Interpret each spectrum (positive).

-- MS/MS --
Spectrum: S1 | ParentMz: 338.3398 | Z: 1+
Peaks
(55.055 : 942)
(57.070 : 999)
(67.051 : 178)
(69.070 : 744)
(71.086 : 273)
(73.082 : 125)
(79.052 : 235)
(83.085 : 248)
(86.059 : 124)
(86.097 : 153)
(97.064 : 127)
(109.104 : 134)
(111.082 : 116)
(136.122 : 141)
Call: Likely formula C22H43NO ([M+H]+, ion C22H44NO+). Likely class: Fatty Acyls. Observed at 293 s.
Peaks: 55.055 C4H7+; 57.070 C4H9+; 69.070 C5H9+; 71.086 C5H11+; 83.085 C6H11+; 86.059 C4H8NO+; 86.097 C5H12N+; 97.064 C6H9O+

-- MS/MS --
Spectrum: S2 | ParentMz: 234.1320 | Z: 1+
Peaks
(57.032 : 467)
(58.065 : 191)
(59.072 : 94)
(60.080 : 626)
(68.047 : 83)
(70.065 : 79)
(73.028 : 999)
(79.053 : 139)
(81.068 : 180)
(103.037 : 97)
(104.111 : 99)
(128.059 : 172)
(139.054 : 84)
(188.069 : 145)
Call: The ion is C10H20NO5+. Observed at 253 s.
Peaks: 57.032 C3H5O+; 58.065 C3H8N+; 60.080 C3H10N+; 70.065 C4H8N+; 73.028 C3H5O2+; 79.053 C6H7+
Structure candidates, most likely first: C[N+](C)(C)CCOC(=O)C(O)CCC(=O)O as [M]+ (in silico), p=0.09; Hydroxypropionylcarnitine, C[N+](C)(C)CC(CC(=O)[O-])OC(=O)CCO as [M+H]+, p=0.06; something else, p=0.85

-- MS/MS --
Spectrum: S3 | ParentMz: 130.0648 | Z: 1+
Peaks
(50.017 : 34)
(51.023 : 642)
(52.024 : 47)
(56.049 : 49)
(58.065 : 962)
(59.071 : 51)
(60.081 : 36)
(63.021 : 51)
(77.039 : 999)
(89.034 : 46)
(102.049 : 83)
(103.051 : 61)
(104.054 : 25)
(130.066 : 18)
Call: The ion is C9H8N+. Observed at 134 s.
Peaks: 51.023 C4H3+; 77.039 C6H5+; 130.066 precursor

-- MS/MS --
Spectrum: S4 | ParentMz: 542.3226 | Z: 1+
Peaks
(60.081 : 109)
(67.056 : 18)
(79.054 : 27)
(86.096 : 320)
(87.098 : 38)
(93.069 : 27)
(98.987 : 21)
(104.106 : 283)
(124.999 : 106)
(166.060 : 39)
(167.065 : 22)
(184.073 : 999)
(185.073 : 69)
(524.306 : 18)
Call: LPC 20:5, C28H48NO7P, [M+H]+; lysophosphatidylcholine by its class-specific fragments. Observed at 175 s.
Peaks: 60.081 C3H10N+; 86.096 C5H12N+; 104.106 C5H14NO+; 124.999 C2H6O4P+; 184.073 C5H15NO4P+

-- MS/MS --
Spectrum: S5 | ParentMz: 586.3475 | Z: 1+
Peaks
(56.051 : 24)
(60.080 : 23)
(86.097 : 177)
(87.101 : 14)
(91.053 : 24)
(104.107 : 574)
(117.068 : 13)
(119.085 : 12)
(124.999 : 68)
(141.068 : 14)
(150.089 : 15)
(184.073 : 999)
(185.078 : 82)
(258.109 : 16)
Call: [M+H]+ of PC 22:4, C30H52NO8P. Observed at 157 s.
Peaks: 86.097 C5H12N+; 104.107 C5H14NO+; 124.999 C2H6O4P+; 184.073 C5H15NO4P+

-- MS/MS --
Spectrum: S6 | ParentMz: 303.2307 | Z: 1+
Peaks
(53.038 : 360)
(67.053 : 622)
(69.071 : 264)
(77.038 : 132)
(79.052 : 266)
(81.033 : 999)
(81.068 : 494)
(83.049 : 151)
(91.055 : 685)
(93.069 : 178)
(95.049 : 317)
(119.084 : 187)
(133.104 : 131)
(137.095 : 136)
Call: The ion is C20H31O2+. Observed at 212 s.
Peaks: 53.038 C4H5+; 67.053 C5H7+; 69.071 C5H9+; 77.038 C6H5+; 81.033 C5H5O+; 83.049 C5H7O+; 91.055 C7H7+; 93.069 C7H9+; 95.049 C6H7O+; 137.095 C9H13O+

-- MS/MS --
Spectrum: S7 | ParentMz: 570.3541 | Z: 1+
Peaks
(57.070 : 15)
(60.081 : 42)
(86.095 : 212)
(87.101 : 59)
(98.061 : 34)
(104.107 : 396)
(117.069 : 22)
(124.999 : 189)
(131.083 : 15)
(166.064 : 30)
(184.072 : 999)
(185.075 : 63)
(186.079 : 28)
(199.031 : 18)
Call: Fragments are those of a lysophosphatidylcholine. Mass fits LPC 22:5, C30H52NO7P, as [M+H]+. Observed at 197 s.
Peaks: 60.081 C3H10N+; 86.095 C5H12N+; 104.107 C5H14NO+; 124.999 C2H6O4P+; 184.072 C5H15NO4P+

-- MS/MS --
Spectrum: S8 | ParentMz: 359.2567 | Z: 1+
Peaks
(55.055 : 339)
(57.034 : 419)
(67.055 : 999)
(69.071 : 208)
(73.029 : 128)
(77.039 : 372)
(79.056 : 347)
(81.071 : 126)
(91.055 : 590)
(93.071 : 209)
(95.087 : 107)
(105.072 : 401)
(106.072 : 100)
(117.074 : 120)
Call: The ion is C23H35O3+. Observed at 164 s.
Peaks: 55.055 C4H7+; 57.034 C3H5O+; 67.055 C5H7+; 69.071 C5H9+; 73.029 C3H5O2+; 77.039 C6H5+; 81.071 C6H9+; 91.055 C7H7+; 93.071 C7H9+; 95.087 C7H11+

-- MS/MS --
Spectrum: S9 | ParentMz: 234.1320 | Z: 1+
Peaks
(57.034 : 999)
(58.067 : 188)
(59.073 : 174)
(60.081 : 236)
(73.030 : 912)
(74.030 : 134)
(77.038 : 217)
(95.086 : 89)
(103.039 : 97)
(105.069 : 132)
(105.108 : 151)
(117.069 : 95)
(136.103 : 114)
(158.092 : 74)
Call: The ion is C10H20NO5+. Observed at 306 s.
Peaks: 57.034 C3H5O+; 60.081 C3H10N+; 77.038 C6H5+; 95.086 C7H11+; 103.039 C4H7O3+; 105.069 C8H9+; 117.069 C9H9+
Structure candidates, most likely first: C[N+](C)(C)CCOC(=O)C(O)CCC(=O)O as [M]+ (in silico), p=0.09; Hydroxypropionylcarnitine, C[N+](C)(C)CC(CC(=O)[O-])OC(=O)CCO as [M+H]+, p=0.06; something else, p=0.85

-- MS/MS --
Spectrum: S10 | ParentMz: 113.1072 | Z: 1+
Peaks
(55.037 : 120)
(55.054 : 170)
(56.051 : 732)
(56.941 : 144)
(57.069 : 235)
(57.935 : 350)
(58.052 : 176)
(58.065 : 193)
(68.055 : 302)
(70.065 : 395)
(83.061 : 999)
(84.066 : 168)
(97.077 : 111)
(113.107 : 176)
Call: Likely formula C6H12N2 ([M+H]+, ion C6H13N2+). Observed at 15 s.
Peaks: 55.054 C4H7+; 56.051 C3H6N+; 57.069 C4H9+; 58.065 C3H8N+; 70.065 C4H8N+; 83.061 C4H7N2+; 97.077 C5H9N2+; 113.107 precursor
Structure candidates for C6H12N2 [M+H]+, most likely first: 1,4-Diazabicyclo[2.2.2]octane, C1CN2CCN1CC2, p=0.39; something else, p=0.61

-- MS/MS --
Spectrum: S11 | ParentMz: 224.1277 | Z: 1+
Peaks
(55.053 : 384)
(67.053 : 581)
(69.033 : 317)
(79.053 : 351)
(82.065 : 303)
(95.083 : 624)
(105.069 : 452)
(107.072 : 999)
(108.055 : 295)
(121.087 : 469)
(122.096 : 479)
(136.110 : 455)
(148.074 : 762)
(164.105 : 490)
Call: The ion is C12H18NO3+. Observed at 131 s.
Peaks: 55.053 C4H7+; 69.033 C4H5O+; 79.053 C6H7+; 82.065 C5H8N+; 105.069 C8H9+; 121.087 C5H13O3+; 122.096 C8H12N+; 148.074 C9H10NO+; 164.105 C10H14NO+

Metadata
Study organism: Marine sponges, algae and tunicates
Study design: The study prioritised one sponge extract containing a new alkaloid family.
Sample metadata: material: marine sponge n-BuOH extract; method: UPLC-QTOF MS/MS, Agilent 6545; extract: n-BuOH partition of EtOH extract
Study: Marine Specimens Lab
MassIVE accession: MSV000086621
